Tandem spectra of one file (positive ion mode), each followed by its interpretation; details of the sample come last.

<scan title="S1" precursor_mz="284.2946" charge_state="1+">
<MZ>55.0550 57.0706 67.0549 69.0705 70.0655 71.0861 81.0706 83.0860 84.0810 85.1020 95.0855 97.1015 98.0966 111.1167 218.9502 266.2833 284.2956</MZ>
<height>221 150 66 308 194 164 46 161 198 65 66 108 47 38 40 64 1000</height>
<ion>"C4H7+" "C4H9+" "C5H7+" "C5H9+" "C4H8N+" "C5H11+" "C6H9+" "C6H11+" "C5H10N+" "C6H13+" "C7H11+" "C7H13+" "C6H12N+" "C8H15+" "" "" "C18H38NO+ precursor"</ion>
</scan>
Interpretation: Likely formula C18H37NO ([M+H]+, ion C18H38NO+). Elutes at 5.2 min.
Candidates for C18H37NO [M+H]+, with the chance of each: N-octadecylidenehydroxylamine, CCCCCCCCCCCCCCCCCC=NO, p=0.18; other, p=0.82

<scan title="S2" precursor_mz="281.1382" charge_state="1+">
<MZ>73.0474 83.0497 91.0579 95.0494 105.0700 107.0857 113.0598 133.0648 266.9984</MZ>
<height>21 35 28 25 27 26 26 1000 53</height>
<ion>"" "" "" "" "" "" "" "C9H9O+" ""</ion>
</scan>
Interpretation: Likely formula C15H20O5 ([M+H]+, ion C15H21O5+). Class: Benzene and substituted derivatives. Elutes at 5.3 min.

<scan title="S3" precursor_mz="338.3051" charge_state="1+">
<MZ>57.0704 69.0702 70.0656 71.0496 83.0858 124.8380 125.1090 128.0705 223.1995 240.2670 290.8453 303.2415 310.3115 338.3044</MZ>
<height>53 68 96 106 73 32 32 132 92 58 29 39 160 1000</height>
<ion>"C4H9+" "C5H9+" "C4H8N+" "C4H7O+" "C6H11+" "" "" "C6H10NO2+" "" "" "" "" "C20H40NO+ (CO lost)" "C21H40NO2+ precursor"</ion>
</scan>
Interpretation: Ion formula C21H40NO2+; adduct and structure open. Elutes at 5.4 min.

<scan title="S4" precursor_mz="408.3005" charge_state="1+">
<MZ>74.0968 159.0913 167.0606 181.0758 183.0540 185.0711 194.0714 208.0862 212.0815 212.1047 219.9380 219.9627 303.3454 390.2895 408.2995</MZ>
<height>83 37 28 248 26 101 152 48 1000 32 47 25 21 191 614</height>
<ion>"C4H12N+" "" "" "C12H9N2+" "" "C11H9N2O+" "C12H8N3+" "C13H10N3+" "C12H10N3O+" "" "" "" "" "" "C26H38N3O+ precursor"</ion>
</scan>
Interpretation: Ion formula C26H38N3O+; adduct and structure open. Elutes at 5.4 min.

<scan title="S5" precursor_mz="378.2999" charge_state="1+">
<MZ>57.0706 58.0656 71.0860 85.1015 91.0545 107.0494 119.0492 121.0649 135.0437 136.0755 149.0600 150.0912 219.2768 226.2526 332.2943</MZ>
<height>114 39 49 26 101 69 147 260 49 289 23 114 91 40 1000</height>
<ion>"C4H9+" "" "C5H11+" "" "C7H7+" "C7H7O+" "C8H7O+" "C8H9O+" "C8H7O2+" "C8H10NO+" "" "C9H12NO+" "" "" "C22H38NO+ (CH2O2 lost)"</ion>
</scan>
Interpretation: Ion formula C23H40NO3+; adduct and structure open. Elutes at 5.4 min.

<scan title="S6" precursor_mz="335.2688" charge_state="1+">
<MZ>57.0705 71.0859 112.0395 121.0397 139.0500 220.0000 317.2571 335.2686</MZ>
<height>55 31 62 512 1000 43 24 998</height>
<ion>"C4H9+" "" "C5H6NO2+" "C6H5N2O+" "C6H7N2O2+" "" "" "C20H35N2O2+ precursor"</ion>
</scan>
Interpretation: Likely formula C20H34N2O2 ([M+H]+, ion C20H35N2O2+). Class: Pyridines and derivatives. Elutes at 5.5 min.

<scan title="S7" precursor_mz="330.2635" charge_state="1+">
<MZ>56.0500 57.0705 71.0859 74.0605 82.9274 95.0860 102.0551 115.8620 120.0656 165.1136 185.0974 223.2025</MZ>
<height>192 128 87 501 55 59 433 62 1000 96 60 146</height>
<ion>"C3H6N+" "C4H9+" "C5H11+" "C3H8NO+" "" "C7H11+" "C4H8NO2+" "" "C4H10NO3+" "" "" ""</ion>
</scan>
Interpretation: Likely formula C18H35NO4 ([M+H]+, ion C18H36NO4+). Class: Carboxylic acids and derivatives. Elutes at 5.5 min.
Candidates for C18H35NO4 [M+H]+, with the chance of each: 2-[2-hydroxyethyl(tetradecanoyl)amino]acetic acid, CCCCCCCCCCCCCC(=O)N(CCO)CC(=O)O, p=0.43; Thr-C14:0, CCCCCCCCCCCCCC(=O)NC(C(=O)O)C(C)O, p=0.05; other, p=0.52

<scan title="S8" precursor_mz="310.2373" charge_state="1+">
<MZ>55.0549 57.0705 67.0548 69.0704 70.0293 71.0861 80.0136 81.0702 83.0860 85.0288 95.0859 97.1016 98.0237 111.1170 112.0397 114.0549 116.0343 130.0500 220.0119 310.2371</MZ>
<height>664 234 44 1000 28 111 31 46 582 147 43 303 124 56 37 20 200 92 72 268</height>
<ion>"C4H7+" "C4H9+" "C5H7+" "C5H9+" "" "C5H11+" "" "C6H9+" "C6H11+" "C4H5O2+" "C7H11+" "C7H13+" "C4H4NO2+" "C8H15+" "" "" "C4H6NO3+" "C5H8NO3+" "" "C18H32NO3+ precursor"</ion>
</scan>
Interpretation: Ion formula C18H32NO3+; adduct and structure open. Elutes at 5.6 min.

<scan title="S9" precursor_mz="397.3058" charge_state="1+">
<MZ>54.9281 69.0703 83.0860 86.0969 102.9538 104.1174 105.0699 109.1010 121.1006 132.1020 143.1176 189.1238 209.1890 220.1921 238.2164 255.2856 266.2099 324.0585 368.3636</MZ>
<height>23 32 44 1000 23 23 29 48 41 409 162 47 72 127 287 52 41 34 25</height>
<ion>"" "" "C6H11+" "C5H12N+" "" "" "" "C8H13+" "C9H13+" "C6H14NO2+" "C7H15N2O+" "C8H17N2O3+" "" "" "C15H28NO+" "" "" "" ""</ion>
</scan>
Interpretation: Likely formula C22H40N2O4 ([M+H]+, ion C22H41N2O4+). Class: Carboxylic acids and derivatives. Elutes at 5.6 min.

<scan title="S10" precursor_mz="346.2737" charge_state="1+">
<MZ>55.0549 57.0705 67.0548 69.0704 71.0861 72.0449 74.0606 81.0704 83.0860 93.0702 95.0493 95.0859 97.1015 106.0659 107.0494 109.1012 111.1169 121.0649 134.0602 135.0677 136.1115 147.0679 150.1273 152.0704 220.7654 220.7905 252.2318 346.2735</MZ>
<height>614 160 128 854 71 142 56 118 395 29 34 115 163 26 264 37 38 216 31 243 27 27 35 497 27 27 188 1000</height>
<ion>"C4H7+" "C4H9+" "C5H7+" "C5H9+" "C5H11+" "C3H6NO+" "C3H8NO+" "C6H9+" "C6H11+" "" "C6H7O+" "C7H11+" "C7H13+" "" "C7H7O+" "C8H13+" "C8H15+" "C8H9O+" "" "C8H9NO+•" "" "" "C10H16N+" "C8H10NO2+" "" "" "C16H30NO+ (C6H6O lost)" "C22H36NO2+ precursor"</ion>
</scan>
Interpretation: Ion formula C22H36NO2+; adduct and structure open. Elutes at 5.6 min.

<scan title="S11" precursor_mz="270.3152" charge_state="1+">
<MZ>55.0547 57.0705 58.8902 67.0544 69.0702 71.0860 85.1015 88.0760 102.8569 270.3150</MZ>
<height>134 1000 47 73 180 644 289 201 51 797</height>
<ion>"C4H7+" "C4H9+" "" "" "C5H9+" "C5H11+" "C6H13+" "" "" "C18H40N+ precursor"</ion>
</scan>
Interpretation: Ion formula C18H40N+; adduct and structure open. Class: Organonitrogen compounds. Elutes at 5.6 min.

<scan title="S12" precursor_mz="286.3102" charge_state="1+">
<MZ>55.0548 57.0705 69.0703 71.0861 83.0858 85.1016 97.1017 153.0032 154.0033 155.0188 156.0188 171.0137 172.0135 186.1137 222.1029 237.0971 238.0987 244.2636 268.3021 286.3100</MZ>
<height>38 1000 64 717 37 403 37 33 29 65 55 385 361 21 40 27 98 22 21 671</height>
<ion>"" "C4H9+" "C5H9+" "C5H11+" "" "C6H13+" "" "" "" "" "" "" "" "" "" "" "" "" "" "C18H40NO+ precursor"</ion>
</scan>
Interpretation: Ion formula C18H40NO+; adduct and structure open. Elutes at 5.6 min.

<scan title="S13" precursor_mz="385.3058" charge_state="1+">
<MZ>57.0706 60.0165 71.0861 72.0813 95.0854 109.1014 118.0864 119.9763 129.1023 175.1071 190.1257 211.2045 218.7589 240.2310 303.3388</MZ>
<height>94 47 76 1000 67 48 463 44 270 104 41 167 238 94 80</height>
<ion>"C4H9+" "" "C5H11+" "C4H10N+" "C7H11+" "C8H13+" "C5H12NO2+" "" "C6H13N2O+" "C7H15N2O3+" "" "" "" "" ""</ion>
</scan>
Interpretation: Likely formula C21H40N2O4 ([M+H]+, ion C21H41N2O4+). Class: Carboxylic acids and derivatives. Elutes at 5.7 min.
Candidates for C21H40N2O4 [M+H]+, with the chance of each: CCCCCCCCCCCCCC(=O)NCC(=O)NC(C(=O)O)C(C)C (in silico), p=0.17; other, p=0.83

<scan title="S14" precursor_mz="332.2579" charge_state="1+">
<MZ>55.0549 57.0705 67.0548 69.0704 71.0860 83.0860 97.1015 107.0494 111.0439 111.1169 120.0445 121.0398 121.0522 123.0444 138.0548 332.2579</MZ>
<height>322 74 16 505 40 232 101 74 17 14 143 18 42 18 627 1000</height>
<ion>"C4H7+" "C4H9+" "" "C5H9+" "C5H11+" "C6H11+" "C7H13+" "C7H7O+" "" "" "C7H6NO+" "" "" "" "C7H8NO2+" "C21H34NO2+ precursor"</ion>
</scan>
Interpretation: Ion formula C21H34NO2+; adduct and structure open. Elutes at 5.7 min.

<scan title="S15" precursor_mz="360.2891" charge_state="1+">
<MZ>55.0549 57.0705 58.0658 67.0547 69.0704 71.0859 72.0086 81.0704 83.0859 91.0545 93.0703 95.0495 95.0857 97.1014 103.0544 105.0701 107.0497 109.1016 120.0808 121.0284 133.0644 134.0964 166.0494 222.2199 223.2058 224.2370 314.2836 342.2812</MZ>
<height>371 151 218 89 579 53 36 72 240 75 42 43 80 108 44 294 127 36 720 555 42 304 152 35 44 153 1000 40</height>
<ion>"C4H7+" "C4H9+" "C3H8N+" "C5H7+" "C5H9+" "C5H11+" "" "C6H9+" "C6H11+" "C7H7+" "C7H9+" "C6H7O+" "C7H11+" "C7H13+" "C8H7+" "C8H9+" "C7H7O+" "" "C8H10N+" "C7H5O2+" "C9H9O+" "C9H12N+" "" "" "C15H27O+" "C15H30N+" "C22H36N+ (CH2O2 lost)" ""</ion>
</scan>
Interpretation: Likely formula C23H37NO2 ([M+H]+, ion C23H38NO2+). Elutes at 5.7 min.

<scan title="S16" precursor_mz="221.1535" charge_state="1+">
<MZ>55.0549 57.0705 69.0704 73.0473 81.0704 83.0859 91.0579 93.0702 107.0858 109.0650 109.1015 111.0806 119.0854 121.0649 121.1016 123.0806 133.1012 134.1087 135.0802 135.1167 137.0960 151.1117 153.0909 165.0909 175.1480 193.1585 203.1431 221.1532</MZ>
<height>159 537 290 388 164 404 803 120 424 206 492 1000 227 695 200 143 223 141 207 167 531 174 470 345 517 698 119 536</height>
<ion>"C4H7+" "C4H9+" "C5H9+" "" "C6H9+" "C6H11+" "" "C7H9+" "C8H11+" "C7H9O+" "C8H13+" "C7H11O+" "C9H11+" "C8H9O+" "C9H13+" "C8H11O+ (C6H10O lost)" "C10H13+ (C4H8O2 lost)" "C10H14+•" "C9H11O+ (C5H10O lost)" "C10H15+ (C4H6O2 lost)" "C9H13O+ (C5H8O lost)" "C10H15O+ (C4H6O lost)" "C9H13O2+ (C5H8 lost)" "C10H13O2+ (C4H8 lost)" "C13H19+ (CH2O2 lost)" "C13H21O+ (CO lost)" "C14H19O+ (H2O lost)" "C14H21O2+ precursor"</ion>
</scan>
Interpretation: Ion formula C14H21O2+; adduct and structure open. Elutes at 5.7 min.

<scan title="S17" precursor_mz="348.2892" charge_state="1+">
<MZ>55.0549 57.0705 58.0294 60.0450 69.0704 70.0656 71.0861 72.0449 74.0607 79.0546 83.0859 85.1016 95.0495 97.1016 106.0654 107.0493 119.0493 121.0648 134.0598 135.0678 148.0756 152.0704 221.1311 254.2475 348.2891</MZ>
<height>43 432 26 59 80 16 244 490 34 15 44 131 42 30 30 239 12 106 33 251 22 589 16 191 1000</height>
<ion>"C4H7+" "C4H9+" "C2H4NO+" "C2H6NO+" "C5H9+" "" "C5H11+" "C3H6NO+" "C3H8NO+" "" "C6H11+" "C6H13+" "C6H7O+" "C7H13+" "C7H8N+" "C7H7O+" "" "C8H9O+" "C8H8NO+" "C8H9NO+•" "" "C8H10NO2+" "" "C16H32NO+ (C6H6O lost)" "C22H38NO2+ precursor"</ion>
</scan>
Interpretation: Ion formula C22H38NO2+; adduct and structure open. Elutes at 5.8 min.

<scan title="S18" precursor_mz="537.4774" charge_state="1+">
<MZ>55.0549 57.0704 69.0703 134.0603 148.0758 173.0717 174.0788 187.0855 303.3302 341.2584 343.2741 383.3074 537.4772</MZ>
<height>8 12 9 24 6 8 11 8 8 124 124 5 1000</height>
<ion>"C4H7+" "C4H9+" "C5H9+" "C8H8NO+" "C9H10NO+" "C10H9N2O+" "" "" "" "C22H33N2O+" "C22H35N2O+" "" "C36H61N2O+ precursor"</ion>
</scan>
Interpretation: Ion formula probably C36H61N2O+. Another ion of the same compound would help confirm this. Elutes at 5.8 min.

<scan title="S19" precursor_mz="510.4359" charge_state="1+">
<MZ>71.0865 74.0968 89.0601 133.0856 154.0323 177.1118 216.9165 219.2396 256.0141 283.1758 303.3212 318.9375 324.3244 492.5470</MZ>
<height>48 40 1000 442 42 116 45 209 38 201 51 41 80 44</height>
<ion>"C5H11+" "" "" "" "" "" "" "" "" "C12H27O7+" "" "" "" ""</ion>
</scan>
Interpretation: Likely formula C27H56O7 ([M+NH4]+, ion C27H60NO7+). Elutes at 5.8 min.
Candidates for C27H56O7 [M+NH4]+, with the chance of each: CCCCCCCCCCCCCCCOCCOCCOCCOCCOCCOCCO, p=0.36; CCCCCCCCCCCCCC(C)OCCOCCOCCOCCOCCOCCO (in silico), p=0.07; other, p=0.57

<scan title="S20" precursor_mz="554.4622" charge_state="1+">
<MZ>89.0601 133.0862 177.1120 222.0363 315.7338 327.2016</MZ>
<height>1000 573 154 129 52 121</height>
<ion>"" "" "" "" "" "C14H31O8+"</ion>
</scan>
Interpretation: Likely formula C29H60O8 ([M+NH4]+, ion C29H64NO8+). Elutes at 5.8 min.
Candidates for C29H60O8 [M+NH4]+, with the chance of each: CCCCCCCCCCCCCCCOCCOCCOCCOCCOCCOCCOCCO, p=0.24; CCCCCCCCCCCCCC(C)OCCOCCOCCOCCOCCOCCOCCO (in silico), p=0.06; other, p=0.70

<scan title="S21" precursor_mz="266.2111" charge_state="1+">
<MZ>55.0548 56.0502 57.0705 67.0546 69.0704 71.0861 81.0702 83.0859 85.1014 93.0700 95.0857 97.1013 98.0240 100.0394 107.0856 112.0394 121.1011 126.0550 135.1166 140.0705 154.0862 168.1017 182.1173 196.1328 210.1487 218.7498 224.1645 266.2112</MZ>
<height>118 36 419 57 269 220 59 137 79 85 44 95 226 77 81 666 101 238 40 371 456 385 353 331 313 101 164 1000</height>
<ion>"C4H7+" "C3H6N+" "C4H9+" "C5H7+" "C5H9+" "C5H11+" "C6H9+" "C6H11+" "C6H13+" "C7H9+" "C7H11+" "C7H13+" "C4H4NO2+" "C4H6NO2+" "C8H11+" "C5H6NO2+" "C9H13+" "C6H8NO2+" "C10H15+" "C7H10NO2+" "C8H12NO2+" "C9H14NO2+ (C7H14 lost)" "C10H16NO2+ (C6H12 lost)" "C11H18NO2+ (C5H10 lost)" "C12H20NO2+ (C4H8 lost)" "" "C13H22NO2+ (C3H6 lost)" "C16H28NO2+ precursor"</ion>
</scan>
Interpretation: Ion formula C16H28NO2+; adduct and structure open. Elutes at 5.8 min.

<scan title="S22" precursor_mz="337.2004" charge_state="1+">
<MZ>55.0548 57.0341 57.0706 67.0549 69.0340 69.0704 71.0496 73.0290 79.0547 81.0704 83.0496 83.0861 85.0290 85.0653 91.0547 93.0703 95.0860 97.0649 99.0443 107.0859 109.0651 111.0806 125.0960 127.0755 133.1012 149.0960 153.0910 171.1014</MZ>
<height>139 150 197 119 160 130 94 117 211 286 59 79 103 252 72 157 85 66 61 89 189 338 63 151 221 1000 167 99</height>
<ion>"C4H7+" "C3H5O+" "C4H9+" "C5H7+" "C4H5O+" "C5H9+" "C4H7O+" "C3H5O2+" "C6H7+" "C6H9+" "C5H7O+" "C6H11+" "C4H5O2+" "C5H9O+" "C7H7+" "C7H9+" "C7H11+" "C6H9O+" "C5H7O2+" "C8H11+" "C7H9O+" "C7H11O+" "C8H13O+" "C7H11O2+" "C10H13+" "C10H13O+" "C9H13O2+" "C9H15O3+"</ion>
</scan>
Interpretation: Likely formula C19H28O5 ([M+H]+, ion C19H29O5+). Elutes at 5.8 min.

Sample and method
Source: Pseudomonas donghuensis
Mass spectrometer: Q Exactive HF
Strain: SVBP6
Genotype: wild type
Data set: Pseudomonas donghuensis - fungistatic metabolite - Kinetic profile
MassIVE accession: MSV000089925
